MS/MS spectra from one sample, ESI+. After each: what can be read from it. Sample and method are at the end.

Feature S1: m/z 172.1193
strong (>30%): 70.0651 [C4H8N+] 112.0868 [C5H10N3+ (loss of CH4N2O)]
medium (5-30%): 172.1187 [precursor]
weak (<5%): 71.0684 84.9596 113.0902 128.0228 149.0118 149.0226
Result: The ion is C6H14N5O+. RT 17 s.

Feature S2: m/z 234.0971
strong (>30%): 88.0756 [C4H10NO+] 101.0597 [C5H9O2+] 106.0498 [C3H8NO3+] 112.0756 [C6H10NO+] 198.0760 [C9H12NO4+ (loss of 2 H2O)] 216.0865 [C9H14NO5+ (loss of H2O)]
medium (5-30%): 60.0446 [C2H6NO+] 61.0398 74.0600 [C3H8NO+] 87.0439 [C4H7O2+] 88.0392 [C3H6NO2+] 99.0440 [C5H7O2+] 111.0440 [C6H7O2+] 113.9636 120.0655 [C4H10NO3+] 129.0544 [C6H9O3+] 130.0861 [C6H12NO2+] 131.9741 147.0650 [C6H11O4+ (loss of C3H5NO2)] 152.0703 [C8H10NO2+ (loss of CH6O4)] 155.0697 [C8H11O3+ (loss of CH5NO3)] 170.0810 [C8H12NO3+ (loss of CH2O2 + H2O)] 172.0967 [C8H14NO3+ (loss of CH2O3)] 173.0923 180.0653 [C9H10NO3+ (loss of 3 H2O)] 188.0917 [C8H14NO4+ (loss of CH2O2)] 188.1282 216.1031
Result: Likely formula C9H15NO6 ([M+H]+, ion C9H16NO6+). RT 30 s.
Structure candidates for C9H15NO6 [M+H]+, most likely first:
  6-[[(1S)-1-carboxy-2-hydroxyethyl]amino]-6-oxohexanoic acid, O=C(O)CCCCC(=O)NC(CO)C(=O)O (in silico) (0.13)
  none of these (0.87)

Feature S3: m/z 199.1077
strong (>30%): 93.0698 [C7H9+] 95.0491 [C6H7O+] 135.0804 138.0912 [C8H12NO+ (loss of CH3NO2)] 139.0753 [C8H11O2+ (loss of CH4N2O)] 153.0909 156.1018 [C8H14NO2+ (loss of HNCO)] 181.0849 181.0972 [C9H13N2O2+ (loss of H2O)] 199.1081 [precursor]
medium (5-30%): 71.0492 [C4H7O+] 81.0698 [C6H9+] 95.0855 [C7H11+] 97.0648 [C6H9O+] 99.0440 [C5H7O2+] 107.0854 [C8H11+ (loss of CH4N2O3)] 109.0648 [C7H9O+ (loss of C2H6N2O2)] 111.0803 [C7H11O+ (loss of C2H4N2O2)] 112.0756 [C6H10NO+ (loss of C3H5NO2)] 121.0647 [C8H9O+ (loss of CH6N2O2)] 123.0439 [C7H7O2+ (loss of C2H8N2O)] 125.0024 140.0467 [C7H8O3+•] 154.0858 [C8H12NO2+ (loss of CH3NO)] 158.0027 163.0748 163.0866 [C9H11N2O+ (loss of 2 H2O)] 176.0132
Result: The ion is C9H15N2O3+. RT 31 s.

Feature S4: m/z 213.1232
strong (>30%): 61.0398 85.0647 [C5H9O+] 107.0854 [C8H11+] 125.0596 [C7H9O2+ (loss of C3H8N2O)] 135.0802 [C9H11O+ (loss of CH6N2O2)] 152.1068 [C9H14NO+ (loss of CH3NO2)] 153.0908 [C9H13O2+ (loss of CH4N2O)] 195.0986
medium (5-30%): 81.0698 [C6H9+] 84.0807 [C5H10N+] 93.0698 [C7H9+] 95.0490 [C6H7O+] 95.0854 [C7H11+] 97.0647 [C6H9O+] 107.0490 [C7H7O+] 109.0647 [C7H9O+] 111.0803 [C7H11O+] 134.0962 [C9H12N+ (loss of CH5NO3)] 149.0597 [C9H9O2+ (loss of CH8N2O)] 149.0959 149.9402 151.0389 153.0547 [C8H9O3+ (loss of C2H8N2)] 167.0698 [C9H11O3+ (loss of CH6N2)] 167.1062 169.0856 [C9H13O3+ (loss of CH4N2)] 177.0900 213.1245 [precursor]
Result: Likely formula C10H16N2O3 ([M+H]+, ion C10H17N2O3+). RT 50 s.

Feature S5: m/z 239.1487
strong (>30%): 89.0596 [C4H9O2+ (piece *CCOCCO)] 133.0858 [C6H13O3+ (piece *CCOCCOCCO)]
medium (5-30%): 101.0596 [C5H9O2+] 111.0439 [C6H7O2+] 129.0545 [C6H9O3+] 147.0650 203.0912 239.1485 [precursor]
weak (<5%): 90.0629 107.0702 136.1119 151.0963 177.1120 [C8H17O4+ (piece *CCOCCOCCOCCO)] 195.1226 204.0946
Result: Best structure, with high confidence: pentaethylene glycol, OCCOCCOCCOCCOCCO (C10H22O6, [M+H]+). RT 50 s.
Structure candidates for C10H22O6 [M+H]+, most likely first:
  pentaethylene glycol, OCCOCCOCCOCCOCCO (0.95)
  none of these (0.05)

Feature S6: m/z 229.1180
strong (>30%): 61.0398 72.0807 [C4H10N+] 84.0443 [C4H6NO+] 118.0861 [C5H12NO2+] 151.0752 169.0856 183.1128 [C9H15N2O2+ (loss of CH2O2)]
medium (5-30%): 86.0963 [C5H12N+] 95.0491 95.0855 99.0440 100.1120 101.1153 105.0698 109.0646 116.0705 [C5H10NO2+] 123.0803 125.0596 133.0645 138.0913 [C8H12NO+ (loss of C2H5NO3)] 150.0909 155.1176 [C8H15N2O+ (loss of C2H2O3)] 164.9842 168.1015 184.1165 211.1090 212.0914 229.1211
Result: Level 3: C10H16N2O4 | [M+H]+ | Pyroglutamylvaline or isomer | CC(C)C(NC(=O)C1CCC(=O)N1)C(=O)O. RT 56 s.

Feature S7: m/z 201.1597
strong (>30%): 140.1069 [C8H14NO+ (loss of C2H7NO)] 201.1593 [precursor]
medium (5-30%): 69.0699 [C5H9+] 71.0491 [C4H7O+] 81.0698 [C6H9+] 95.0490 [C6H7O+] 95.0854 [C7H11+] 97.0648 [C6H9O+] 97.1011 [C7H13+] 99.0804 [C6H11O+] 101.0597 [C5H9O2+] 111.0439 119.0854 [C9H11+ (loss of CH10N2O2)] 123.0803 [C8H11O+ (loss of C2H10N2O)] 129.0545 131.9743 137.0960 [C9H13O+ (loss of CH8N2O)] 139.1117 [C9H15O+ (loss of CH6N2O)] 158.1174 [C8H16NO2+ (loss of C2H5N)] 165.1387 [C10H17N2+ (loss of 2 H2O)] 183.1370 183.1492 [C10H19N2O+ (loss of H2O)]
weak (<5%): 55.0546 [C4H7+] 73.0648 [C4H9O+] 93.0698 [C7H9+] 147.0651 165.0910 177.9799
Result: Ion formula probably C10H21N2O2+. RT 141 s.

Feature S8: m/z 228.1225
strong (>30%): 125.0960 [C8H13O+] 182.1174 [C10H16NO2+ (loss of CH2O2)] 189.1120 [C9H17O4+ (loss of C2HN)] 209.1283
medium (5-30%): 67.0543 [C5H7+] 71.0491 [C4H7O+] 81.0698 [C6H9+] 83.0490 [C5H7O+] 93.0698 [C7H9+] 95.0854 [C7H11+] 97.1011 [C7H13+] 99.0440 [C5H7O2+] 107.0854 [C8H11+] 109.1011 [C8H13+] 111.0803 [C7H11O+] 119.0854 [C9H11+] 123.0803 [C8H11O+] 127.0752 [C7H11O2+] 133.1011 [C10H13+ (loss of CH5NO4)] 137.0959 [C9H13O+ (loss of C2H5NO3)] 151.1115 [C10H15O+ (loss of CH3NO3)] 153.0908 [C9H13O2+ (loss of C2H5NO2)] 165.0908 [C10H13O2+ (loss of CH5NO2)] 169.0858 [C9H13O3+ (loss of C2H5NO)] 171.1013 [C9H15O3+ (loss of C2H3NO)] 200.1279 [C10H18NO3+ (loss of CO)] 209.1532 228.1225 [precursor]
Result: The ion is C11H18NO4+. RT 172 s.
Structure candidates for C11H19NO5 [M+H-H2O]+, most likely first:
  9-(carboxymethylamino)-9-oxononanoic acid, O=C(O)CCCCCCCC(=O)NCC(=O)O (in silico) (0.13)
  none of these (0.87)

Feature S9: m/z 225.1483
strong (>30%): 85.0647 [C5H9O+] 95.0490 [C6H7O+] 97.0647 [C6H9O+] 99.0440 [C5H7O2+] 107.0854 [C8H11+] 119.0854 [C9H11+] 123.0803 [C8H11O+] 125.0959 149.0959 [C10H13O+ (loss of C3H8O2)] 189.1272 [C13H17O+ (loss of 2 H2O)] 207.1375 [C13H19O2+ (loss of H2O)] 225.1460 [precursor]
medium (5-30%): 71.0491 81.0698 [C6H9+] 93.0698 [C7H9+] 95.0855 [C7H11+] 101.0597 [C5H9O2+] 105.0698 [C8H9+] 109.0647 [C7H9O+] 109.1011 [C8H13+] 111.0803 [C7H11O+] 121.1011 [C9H13+] 137.0959 [C9H13O+ (loss of C4H8O2)] 147.1166 [C11H15+ (loss of C2H6O3)] 165.0908 [C10H13O2+ (loss of C3H8O)] 165.1272 [C11H17O+ (loss of C2H4O2)] 167.1064 [C10H15O2+ (loss of C3H6O)] 179.1064 [C11H15O2+ (loss of C2H6O)]
Result: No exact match. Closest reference: 7-methylidene-10-oxo-4-propan-2-ylundec-5-enoic acid, C=C(C=CC(CCC(=O)O)C(C)C)CCC(C)=O ([M+H]+ 253.1798), shifted by -28.0313 (-C2H4). So [M+H]+ of C13H20O3. The formula is firmer than the structure. RT 174 s.

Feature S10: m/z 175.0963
strong (>30%): 83.0854 [C6H11+ (loss of C2H4O4)] 111.0803 [C7H11O+ (loss of CH2O2 + H2O)] 175.0962 [precursor]
medium (5-30%): 55.0545 [C4H7+] 69.0699 [C5H9+] 87.0440 114.1277 125.0024 129.0908 [C7H13O2+ (loss of CH2O2)] 139.0753 [C8H11O2+ (loss of 2 H2O)] 157.0857 [C8H13O3+ (loss of H2O)]
weak (<5%): 55.0181 [C3H3O+] 84.0887 87.0804 [C5H11O+ (loss of C3H4O3)] 91.0541 93.0698 [C7H9+ (loss of CH6O4)] 101.0597 105.0698 112.0836 119.0855 129.0700 131.0853 133.0495 133.1010 147.0804 147.1167 157.1009
Result: Level 3: C8H14O4 | [M+H]+ | Suberic acid or isomer | O=C(O)CCCCCCC(=O)O. RT 177 s.

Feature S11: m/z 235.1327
strong (>30%): 93.0698 [C7H9+] 105.0698 [C8H9+] 107.0854 [C8H11+] 121.0647 [C8H9O+] 157.1010 [C12H13+ (loss of C2H6O3)] 171.1166 [C13H15+ (loss of CH2O2 + H2O)] 175.1116 [C12H15O+ (loss of C2H4O2)] 189.1272 [C13H17O+ (loss of CH2O2)] 199.1115 [C14H15O+ (loss of 2 H2O)] 217.1221 [C14H17O2+ (loss of H2O)] 235.1313 [precursor]
medium (5-30%): 79.0542 [C6H7+] 81.0698 [C6H9+] 95.0490 [C6H7O+] 97.0647 99.0440 101.0597 109.0647 [C7H9O+] 119.0855 [C9H11+] 125.0596 131.0854 [C10H11+] 143.0854 [C11H11+ (loss of C3H8O3)] 145.1011 [C11H13+ (loss of C3H6O3)] 147.1166 [C11H15+ (loss of C3H4O3)] 161.0960 [C11H13O+ (loss of C3H6O2)] 189.0908 [C12H13O2+ (loss of C2H6O)] 191.1064 [C12H15O2+ (loss of C2H4O)] 217.0860
Result: Level 3: related to the [M+H]+ ion of parthenolide, C=C1C(=O)OC2C1CCC(C)=CCCC1(C)OC21, with -CH2 (-14.0157 Da). So [M+H]+ of C14H18O3. The formula is firmer than the structure. RT 182 s.

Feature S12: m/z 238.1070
strong (>30%): 120.0806 [C8H10N+] 192.1016 [C11H14NO2+ (loss of CH2O2)]
medium (5-30%): 95.0490 [C6H7O+] 109.0646 [C7H9O+] 166.0861 [C9H12NO2+ (loss of C3H4O2)]
weak (<5%): 81.0698 [C6H9+] 85.0647 [C5H9O+] 89.0596 93.0697 [C7H9+] 99.0439 [C5H7O2+] 105.0698 [C8H9+] 107.0854 [C8H11+] 111.0803 [C7H11O+] 119.0854 [C9H11+] 121.0646 [C8H9O+] 121.0841 123.0802 [C8H11O+] 131.0853 [C10H11+] 133.1010 [C10H13+] 135.0802 [C9H11O+] 161.0958 [C11H13O+ (loss of CH3NO3)] 175.1116 179.1063 [C11H15O2+ (loss of CHNO2)] 193.1046 219.1010 219.1368 221.1146 238.1074 [precursor]
Result: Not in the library, but it fragments like Phe-C4:0 (CCCC(=O)NC(Cc1ccccc1)C(=O)O) offset by +1.9793 = +O -CH2. Ion C12H16NO4+, neutral C12H15NO4. The formula is firmer than the structure. RT 184 s.

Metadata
Source given for the study: built environment
Mass spectrometer: Q Exactive
Study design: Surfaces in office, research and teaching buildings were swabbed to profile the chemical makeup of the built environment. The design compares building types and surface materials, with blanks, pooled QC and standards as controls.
Sample: method: C18 positive ESI Q Exactive Plus; material: metal surface swab; setting: office building; extract: 50% ethanol; surface location: stair_handrail
Dataset: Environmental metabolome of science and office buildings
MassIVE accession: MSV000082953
